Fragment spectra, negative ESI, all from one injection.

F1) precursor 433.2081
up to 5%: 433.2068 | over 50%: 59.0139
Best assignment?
Composition C20H33O10-; not identified further. Energy setting: 27.5.
Annotated peaks: 433.2068 precursor | 59.0139 C2H3O2-

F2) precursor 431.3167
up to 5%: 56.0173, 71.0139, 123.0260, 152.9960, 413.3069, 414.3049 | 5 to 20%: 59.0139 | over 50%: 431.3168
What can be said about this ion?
Likely formula C27H44O4 ([M-H]-, ion C27H43O4-). Energy setting: 27.5.
Annotated peaks: 431.3168 precursor | 413.3069 C27H41O3- loss of H2O | 71.0139 C3H3O2- | 59.0139 C2H3O2-
Candidates for C27H44O4 [M-H]-, with the chance of each: CC(C)CCCC(C)C1CCC2C3CC=C4CC(O)C(=O)C(O)(O)C4(C)C3CCC12C, p=0.20 | CC(C)CCCC(C)C1CCC2C3CC=C4CC(O)(O)C(=O)C(O)C4(C)C3CCC12C, p=0.05 | CC(CCC(=O)C(C)(C)OO)C1CCC2C3CC=C4CC(O)CCC4(C)C3CCC12C, p=0.03 | other, p=0.72

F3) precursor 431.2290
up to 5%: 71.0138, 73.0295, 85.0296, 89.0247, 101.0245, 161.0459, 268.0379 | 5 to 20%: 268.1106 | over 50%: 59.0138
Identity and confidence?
Composition C21H35O9-; not identified further. Energy setting: 27.5.
Annotated peaks: 71.0138 C3H3O2- | 59.0138 C2H3O2-

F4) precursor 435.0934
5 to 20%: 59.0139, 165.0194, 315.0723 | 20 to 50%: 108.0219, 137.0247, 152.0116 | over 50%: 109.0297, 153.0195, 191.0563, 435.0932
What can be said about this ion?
Likely formula C20H20O11 ([M-H]-, ion C20H19O11-). Energy setting: 27.5.
Annotated peaks: 435.0932 precursor | 315.0723 C13H15O9- loss of C7H4O2 | 191.0563 C7H11O6- | 165.0194 C8H5O4- | 153.0195 C7H5O4- | 152.0116 C7H4O4-• | 137.0247 C7H5O3- | 109.0297 C6H5O2- | 108.0219 C6H4O2-• | 59.0139 C2H3O2-

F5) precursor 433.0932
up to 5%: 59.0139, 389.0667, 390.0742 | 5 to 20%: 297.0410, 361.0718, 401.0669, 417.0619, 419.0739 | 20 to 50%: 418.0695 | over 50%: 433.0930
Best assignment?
Likely formula C24H18O8 ([M-H]-, ion C24H17O8-). Energy setting: 27.5.
Annotated peaks: 433.0930 precursor | 418.0695 C23H14O8-• | 417.0619 C23H13O8- loss of CH4 | 401.0669 C23H13O7- loss of CH4O | 389.0667 C22H13O7- loss of C2H4O | 361.0718 C21H13O6- loss of C3H4O2 | 297.0410 C16H9O6- loss of C8H8O2 | 59.0139 C2H3O2-

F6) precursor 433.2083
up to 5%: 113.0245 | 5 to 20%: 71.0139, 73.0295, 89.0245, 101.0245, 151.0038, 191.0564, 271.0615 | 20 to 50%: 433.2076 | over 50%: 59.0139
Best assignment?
Composition C20H33O10-; not identified further. Energy setting: 27.5.
Annotated peaks: 433.2076 precursor | 191.0564 C7H11O6- | 113.0245 C5H5O3- | 101.0245 C4H5O3- | 89.0245 C3H5O3- | 73.0295 C3H5O2- | 71.0139 C3H3O2- | 59.0139 C2H3O2-

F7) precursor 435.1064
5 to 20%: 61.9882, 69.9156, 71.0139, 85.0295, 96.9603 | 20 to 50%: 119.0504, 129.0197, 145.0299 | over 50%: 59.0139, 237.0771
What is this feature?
Composition C18H24ClO10-; not identified further. Energy setting: 27.5.
Annotated peaks: 237.0771 C12H13O5- loss of C6H11ClO5 | 145.0299 C9H5O2- | 129.0197 C5H5O4- | 119.0504 C8H7O- | 85.0295 C4H5O2- | 71.0139 C3H3O2- | 59.0139 C2H3O2-

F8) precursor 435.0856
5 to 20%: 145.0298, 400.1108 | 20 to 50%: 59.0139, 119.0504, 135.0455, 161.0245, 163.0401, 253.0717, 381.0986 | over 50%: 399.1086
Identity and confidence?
Likely formula C21H20O8 ([M+Cl]-, ion C21H20ClO8-). Energy setting: 27.5.
Annotated peaks: 399.1086 C21H19O8- loss of HCl | 381.0986 C21H17O7- loss of H3ClO | 253.0717 C12H13O6- loss of C9H7ClO2 | 163.0401 C9H7O3- | 161.0245 C9H5O3- | 145.0298 C9H5O2- | 135.0455 C8H7O2- | 119.0504 C8H7O- | 59.0139 C2H3O2-
Candidates for C21H20O8 [M+Cl]-, with the chance of each: O=C(C=Cc1ccc(O)cc1)OCC(O)COC(=O)C=Cc1ccc(O)c(O)c1, p=0.16 | O=C(C=Cc1ccc(O)c(O)c1)OCC(CO)OC(=O)C=Cc1ccc(O)cc1 (in silico), p=0.05 | O=C(C=Cc1ccc(O)cc1)OCC(CO)OC(=O)C=Cc1ccc(O)c(O)c1 (in silico), p=0.04 | other, p=0.75

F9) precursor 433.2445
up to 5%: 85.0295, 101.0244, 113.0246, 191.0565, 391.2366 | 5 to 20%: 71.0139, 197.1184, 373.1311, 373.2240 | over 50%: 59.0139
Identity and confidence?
Composition C21H37O9-; not identified further. Energy setting: 27.5.
Annotated peaks: 373.2240 C19H33O7- loss of C2H4O2 | 197.1184 C11H17O3- | 101.0244 C4H5O3- | 71.0139 C3H3O2- | 59.0139 C2H3O2-

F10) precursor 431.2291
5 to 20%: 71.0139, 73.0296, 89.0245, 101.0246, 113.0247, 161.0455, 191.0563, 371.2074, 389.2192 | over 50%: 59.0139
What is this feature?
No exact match. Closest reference: Megastigm-5-en-4-one 9-glucoside, CC1=C(CCC(C)OC2OC(CO)C(O)C(O)C2O)C(C)(C)CCC1=O ([M+HCOO]- 417.2130), shifted by +14.0157 (+CH2). Formula C20H34O7, [M+HCOO]-. Suggests one more CH2 (methylated form or homolog). The formula is firmer than the structure. Energy setting: 27.5.
Annotated peaks: 371.2074 C19H31O7- loss of C2H4O2 | 161.0455 C6H9O5- | 113.0247 C5H5O3- | 101.0246 C4H5O3- | 89.0245 C3H5O3- | 73.0296 C3H5O2- | 71.0139 C3H3O2- | 59.0139 C2H3O2-

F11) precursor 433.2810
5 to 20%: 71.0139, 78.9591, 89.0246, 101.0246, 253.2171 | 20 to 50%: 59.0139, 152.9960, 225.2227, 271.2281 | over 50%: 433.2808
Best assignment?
Likely formula C22H42O8 ([M-H]-, ion C22H41O8-). Energy setting: 27.5.
Annotated peaks: 433.2808 precursor | 271.2281 C16H31O3- loss of C6H10O5 | 253.2171 C16H29O2- loss of C6H12O6 | 225.2227 C15H29O- | 101.0246 C4H5O3- | 89.0246 C3H5O3- | 71.0139 C3H3O2- | 59.0139 C2H3O2-
Candidates for C22H42O8 [M-H]-, with the chance of each: 16-(beta-glucopyranosyloxy)hexadecanoic acid, O=C(O)CCCCCCCCCCCCCCCOC1OC(CO)C(O)C(O)C1O, p=0.11 | CCCCCCCCCCCCCCC(OC1OC(CO)C(O)C(O)C1O)C(=O)O (in silico), p=0.03 | other, p=0.86

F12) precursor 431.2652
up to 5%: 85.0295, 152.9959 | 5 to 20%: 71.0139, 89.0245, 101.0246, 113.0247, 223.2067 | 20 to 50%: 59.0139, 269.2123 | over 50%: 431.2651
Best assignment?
Likely formula C22H40O8 ([M-H]-, ion C22H39O8-). Energy setting: 27.5.
Annotated peaks: 431.2651 precursor | 269.2123 C16H29O3- loss of C6H10O5 | 223.2067 C15H27O- | 113.0247 C5H5O3- | 101.0246 C4H5O3- | 89.0245 C3H5O3- | 85.0295 C4H5O2- | 71.0139 C3H3O2- | 59.0139 C2H3O2-

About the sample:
Organism listed for the study: Juncus setchuensis
Mass spectrometer: Q Exactive
Data set: Reference metabolome of Juncus setchuensis, several tissues, redundant spectra removed
